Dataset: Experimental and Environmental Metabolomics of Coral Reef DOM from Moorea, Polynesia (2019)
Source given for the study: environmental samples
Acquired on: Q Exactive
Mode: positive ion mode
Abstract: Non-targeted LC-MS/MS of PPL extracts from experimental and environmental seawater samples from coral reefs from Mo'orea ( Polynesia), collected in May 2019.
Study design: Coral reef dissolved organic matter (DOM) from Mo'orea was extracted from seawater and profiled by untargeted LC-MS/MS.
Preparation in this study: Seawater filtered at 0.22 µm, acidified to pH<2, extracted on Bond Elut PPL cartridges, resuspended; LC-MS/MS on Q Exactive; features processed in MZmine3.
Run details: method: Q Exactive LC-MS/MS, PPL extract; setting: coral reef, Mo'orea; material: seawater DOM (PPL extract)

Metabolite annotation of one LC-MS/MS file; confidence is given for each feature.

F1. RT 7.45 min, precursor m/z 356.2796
356.281 100 precursor
193.122 9 C12H17O2+
175.112 8 C12H15O+
140.143 12 C9H18N+
135.080 10 C9H11O+
133.101 29 C10H13+
123.117 23 C9H15+
107.086 8 C8H11+
93.070 20 C7H9+
81.070 12 C6H9+
ID: Likely formula C20H37NO4 ([M+H]+, ion C20H38NO4+). Estimated probability 0.91.

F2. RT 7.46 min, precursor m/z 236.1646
236.164 29 precursor
219.138 100 C14H19O2+ (NH3 lost)
201.127 12 C14H17O+ (H2O + NH3 lost)
183.117 7 C14H15+ (2 H2O + NH3 lost)
173.132 5 C13H17+ (CH5NO2 lost)
161.096 15 C11H13O+ (C3H9NO lost)
159.117 52 C12H15+ (C2H7NO2 lost)
157.101 5 C12H13+ (C2H9NO2 lost)
119.086 12 C9H11+
96.081 5
ID: The ion is C14H22NO2+. Estimated probability 1.00.

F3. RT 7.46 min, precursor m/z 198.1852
198.185 100 precursor
181.159 48 C12H21O+ (NH3 lost)
163.148 85 C12H19+ (H2O + NH3 lost)
152.107 29
114.091 31 C6H12NO+ (C6H12 lost)
107.086 35 C8H11+ (C4H13NO lost)
97.101 51 C7H13+
95.086 30 C7H11+
83.086 72 C6H11+
81.070 33 C6H9+
ID: The ion is C12H24NO+. Estimated probability 1.00.
